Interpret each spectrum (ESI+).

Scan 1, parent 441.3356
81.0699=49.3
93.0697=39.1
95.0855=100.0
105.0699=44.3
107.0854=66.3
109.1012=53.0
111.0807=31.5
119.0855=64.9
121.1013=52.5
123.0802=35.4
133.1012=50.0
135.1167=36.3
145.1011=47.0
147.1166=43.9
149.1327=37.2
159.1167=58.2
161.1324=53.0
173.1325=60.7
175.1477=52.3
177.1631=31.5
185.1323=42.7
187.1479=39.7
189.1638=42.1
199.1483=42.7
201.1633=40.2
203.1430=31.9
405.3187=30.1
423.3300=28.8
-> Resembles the [M+H-H2O]+ spectrum of Asiatic Acid (CC1CCC2(C(=O)O)CCC3(C)C(=CCC4C5(C)CC(O)C(O)C(C)(CO)C5CCC43C)C2C1C, m/z 471.3469); the precursor differs by -CH2O. Ion formula C29H45O3+. The formula is firmer than the structure. Retention 341 s.
Annotated peaks: m/z 201.1633 C15H21+; m/z 199.1483 C15H19+; m/z 189.1638 C14H21+; m/z 187.1479 C14H19+; m/z 177.1631 C13H21+; m/z 175.1477 C13H19+; m/z 173.1325 C13H17+; m/z 161.1324 C12H17+; m/z 159.1167 C12H15+; m/z 149.1327 C11H17+; m/z 147.1166 C11H15+; m/z 145.1011 C11H13+; m/z 135.1167 C10H15+; m/z 133.1012 C10H13+; m/z 121.1013 C9H13+; m/z 119.0855 C9H11+; m/z 109.1012 C8H13+; m/z 107.0854 C8H11+; m/z 105.0699 C8H9+; m/z 95.0855 C7H11+; m/z 93.0697 C7H9+; m/z 81.0699 C6H9+

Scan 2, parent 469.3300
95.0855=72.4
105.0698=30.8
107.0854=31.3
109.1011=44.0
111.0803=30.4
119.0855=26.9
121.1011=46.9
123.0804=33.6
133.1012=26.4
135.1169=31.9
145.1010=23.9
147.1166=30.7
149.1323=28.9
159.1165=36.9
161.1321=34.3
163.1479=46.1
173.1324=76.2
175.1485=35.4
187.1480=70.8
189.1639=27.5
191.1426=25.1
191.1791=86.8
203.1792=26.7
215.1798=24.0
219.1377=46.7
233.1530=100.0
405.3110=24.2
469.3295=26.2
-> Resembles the [M+H-H2O]+ spectrum of Asiatic Acid (CC1CCC2(C(=O)O)CCC3(C)C(=CCC4C5(C)CC(O)C(O)C(C)(CO)C5CCC43C)C2C1C, m/z 471.3469); the precursor differs by -H2. That gives C30H45O4+. The formula is firmer than the structure. Retention 359 s.
Annotated peaks: m/z 469.3295 precursor; m/z 215.1798 C16H23+; m/z 203.1792 C15H23+; m/z 191.1791 C14H23+; m/z 191.1426 C13H19O+; m/z 189.1639 C14H21+; m/z 187.1480 C14H19+; m/z 175.1485 C13H19+; m/z 173.1324 C13H17+; m/z 163.1479 C12H19+; m/z 161.1321 C12H17+; m/z 159.1165 C12H15+; m/z 149.1323 C11H17+; m/z 147.1166 C11H15+; m/z 145.1010 C11H13+; m/z 135.1169 C10H15+; m/z 133.1012 C10H13+; m/z 123.0804 C8H11O+; m/z 121.1011 C9H13+; m/z 119.0855 C9H11+; m/z 109.1011 C8H13+; m/z 107.0854 C8H11+; m/z 105.0698 C8H9+; m/z 95.0855 C7H11+

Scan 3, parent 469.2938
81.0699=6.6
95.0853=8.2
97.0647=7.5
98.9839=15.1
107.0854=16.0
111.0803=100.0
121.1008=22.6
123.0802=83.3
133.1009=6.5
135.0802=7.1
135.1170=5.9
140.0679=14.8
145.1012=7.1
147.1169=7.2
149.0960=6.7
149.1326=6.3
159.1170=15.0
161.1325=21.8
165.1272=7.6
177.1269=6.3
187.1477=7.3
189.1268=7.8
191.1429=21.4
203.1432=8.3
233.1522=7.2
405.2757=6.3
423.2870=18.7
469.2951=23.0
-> The ion is C29H41O5+. Retention 363 s.
Annotated peaks: m/z 469.2951 precursor; m/z 423.2870 C28H39O3+ (CH2O2 lost); m/z 233.1522 C15H21O2+; m/z 203.1432 C14H19O+; m/z 191.1429 C13H19O+; m/z 189.1268 C13H17O+; m/z 187.1477 C14H19+; m/z 177.1269 C12H17O+; m/z 165.1272 C11H17O+; m/z 161.1325 C12H17+; m/z 159.1170 C12H15+; m/z 149.1326 C11H17+; m/z 149.0960 C10H13O+; m/z 147.1169 C11H15+; m/z 145.1012 C11H13+; m/z 135.1170 C10H15+; m/z 135.0802 C9H11O+; m/z 133.1009 C10H13+; m/z 123.0802 C8H11O+; m/z 121.1008 C9H13+; m/z 111.0803 C7H11O+; m/z 107.0854 C8H11+; m/z 97.0647 C6H9O+; m/z 95.0853 C7H11+; m/z 81.0699 C6H9+

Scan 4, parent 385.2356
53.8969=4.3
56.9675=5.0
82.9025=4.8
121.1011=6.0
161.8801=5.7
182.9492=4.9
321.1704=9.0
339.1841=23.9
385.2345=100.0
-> Not annotated. Retention 345 s.

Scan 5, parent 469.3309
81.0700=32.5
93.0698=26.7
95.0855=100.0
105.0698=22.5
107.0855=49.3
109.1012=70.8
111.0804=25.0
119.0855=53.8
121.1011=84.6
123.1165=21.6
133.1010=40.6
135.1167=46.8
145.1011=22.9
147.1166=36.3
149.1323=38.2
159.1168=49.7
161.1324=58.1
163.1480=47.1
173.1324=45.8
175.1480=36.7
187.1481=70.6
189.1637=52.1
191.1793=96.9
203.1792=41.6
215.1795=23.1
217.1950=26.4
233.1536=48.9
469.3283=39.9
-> The ion is C30H45O4+. Class: Prenol lipids. Retention 342 s.
Annotated peaks: m/z 469.3283 precursor; m/z 233.1536 C15H21O2+; m/z 217.1950 C16H25+; m/z 215.1795 C16H23+; m/z 203.1792 C15H23+; m/z 191.1793 C14H23+; m/z 189.1637 C14H21+; m/z 187.1481 C14H19+; m/z 175.1480 C13H19+; m/z 173.1324 C13H17+; m/z 163.1480 C12H19+; m/z 161.1324 C12H17+; m/z 159.1168 C12H15+; m/z 149.1323 C11H17+; m/z 147.1166 C11H15+; m/z 145.1011 C11H13+; m/z 135.1167 C10H15+; m/z 133.1010 C10H13+; m/z 123.1165 C9H15+; m/z 121.1011 C9H13+; m/z 119.0855 C9H11+; m/z 111.0804 C7H11O+; m/z 109.1012 C8H13+; m/z 107.0855 C8H11+; m/z 105.0698 C8H9+; m/z 95.0855 C7H11+; m/z 93.0698 C7H9+; m/z 81.0700 C6H9+

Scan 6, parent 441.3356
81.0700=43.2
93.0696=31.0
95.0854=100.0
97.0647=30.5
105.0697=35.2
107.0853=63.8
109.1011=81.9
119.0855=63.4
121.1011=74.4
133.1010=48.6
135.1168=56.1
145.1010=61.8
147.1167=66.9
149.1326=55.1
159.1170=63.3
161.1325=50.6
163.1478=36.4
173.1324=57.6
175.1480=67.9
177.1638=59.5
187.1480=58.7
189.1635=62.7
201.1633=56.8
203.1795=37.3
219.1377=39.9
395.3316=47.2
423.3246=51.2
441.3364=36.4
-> The ion is C29H45O3+. Retention 363 s.
Annotated peaks: m/z 441.3364 precursor; m/z 423.3246 C29H43O2+ (H2O lost); m/z 395.3316 C28H43O+ (CH2O2 lost); m/z 219.1377 C14H19O2+; m/z 203.1795 C15H23+; m/z 201.1633 C15H21+; m/z 189.1635 C14H21+; m/z 187.1480 C14H19+; m/z 177.1638 C13H21+; m/z 175.1480 C13H19+; m/z 173.1324 C13H17+; m/z 163.1478 C12H19+; m/z 161.1325 C12H17+; m/z 159.1170 C12H15+; m/z 149.1326 C11H17+; m/z 147.1167 C11H15+; m/z 145.1010 C11H13+; m/z 135.1168 C10H15+; m/z 133.1010 C10H13+; m/z 121.1011 C9H13+; m/z 119.0855 C9H11+; m/z 109.1011 C8H13+; m/z 107.0853 C8H11+; m/z 105.0697 C8H9+; m/z 97.0647 C6H9O+; m/z 95.0854 C7H11+; m/z 93.0696 C7H9+; m/z 81.0700 C6H9+

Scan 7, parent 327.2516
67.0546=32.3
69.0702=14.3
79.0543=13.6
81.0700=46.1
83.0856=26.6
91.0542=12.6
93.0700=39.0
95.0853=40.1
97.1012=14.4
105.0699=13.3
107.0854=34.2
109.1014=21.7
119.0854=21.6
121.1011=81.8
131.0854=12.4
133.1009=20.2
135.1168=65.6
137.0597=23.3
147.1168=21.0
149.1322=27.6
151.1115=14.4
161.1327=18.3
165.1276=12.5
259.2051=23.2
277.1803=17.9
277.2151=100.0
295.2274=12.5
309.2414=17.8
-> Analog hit: FA 18:1;O methyl ester | [M+H-H2O]+ | delta +31.9898 | +O2. That gives C19H35O4+. The formula is firmer than the structure. Retention 349 s.
Annotated peaks: m/z 295.2274 C18H31O3+ (CH4O lost); m/z 277.2151 C18H29O2+ (CH6O2 lost); m/z 165.1276 C11H17O+ (C8H18O3 lost); m/z 161.1327 C12H17+ (C7H18O4 lost); m/z 151.1115 C10H15O+ (C9H20O3 lost); m/z 149.1322 C11H17+ (C8H18O4 lost); m/z 147.1168 C11H15+ (C8H20O4 lost); m/z 137.0597 C8H9O2+ (C11H26O2 lost); m/z 135.1168 C10H15+ (C9H20O4 lost); m/z 133.1009 C10H13+ (C9H22O4 lost); m/z 121.1011 C9H13+; m/z 119.0854 C9H11+; m/z 109.1014 C8H13+; m/z 107.0854 C8H11+; m/z 105.0699 C8H9+; m/z 97.1012 C7H13+; m/z 95.0853 C7H11+; m/z 93.0700 C7H9+; m/z 91.0542 C7H7+; m/z 83.0856 C6H11+; m/z 81.0700 C6H9+; m/z 79.0543 C6H7+; m/z 69.0702 C5H9+; m/z 67.0546 C5H7+

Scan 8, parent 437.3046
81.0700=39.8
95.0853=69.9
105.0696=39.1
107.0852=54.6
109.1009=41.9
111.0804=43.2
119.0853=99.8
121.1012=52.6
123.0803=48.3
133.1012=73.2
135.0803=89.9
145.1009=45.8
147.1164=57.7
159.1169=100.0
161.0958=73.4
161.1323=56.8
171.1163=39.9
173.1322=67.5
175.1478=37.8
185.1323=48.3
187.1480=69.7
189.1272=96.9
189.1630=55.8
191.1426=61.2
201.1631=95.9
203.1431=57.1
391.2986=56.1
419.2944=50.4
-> The ion is C29H41O3+. Retention 361 s.
Annotated peaks: m/z 419.2944 C29H39O2+ (H2O lost); m/z 391.2986 C28H39O+ (CH2O2 lost); m/z 203.1431 C14H19O+; m/z 201.1631 C15H21+; m/z 191.1426 C13H19O+; m/z 189.1630 C14H21+; m/z 189.1272 C13H17O+; m/z 187.1480 C14H19+; m/z 185.1323 C14H17+; m/z 175.1478 C13H19+; m/z 173.1322 C13H17+; m/z 171.1163 C13H15+; m/z 161.1323 C12H17+; m/z 161.0958 C11H13O+; m/z 159.1169 C12H15+; m/z 147.1164 C11H15+; m/z 145.1009 C11H13+; m/z 135.0803 C9H11O+; m/z 133.1012 C10H13+; m/z 123.0803 C8H11O+; m/z 121.1012 C9H13+; m/z 119.0853 C9H11+; m/z 111.0804 C7H11O+; m/z 109.1009 C8H13+; m/z 107.0852 C8H11+; m/z 105.0696 C8H9+; m/z 95.0853 C7H11+; m/z 81.0700 C6H9+

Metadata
Sample origin: Mus musculus
Instrument: Q Exactive
Preparation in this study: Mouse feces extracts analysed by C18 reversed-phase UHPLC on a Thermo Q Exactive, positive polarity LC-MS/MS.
This injection: genotype: wild type; material: feces; medium: normal chow diet
Project: SEED - Fpr1
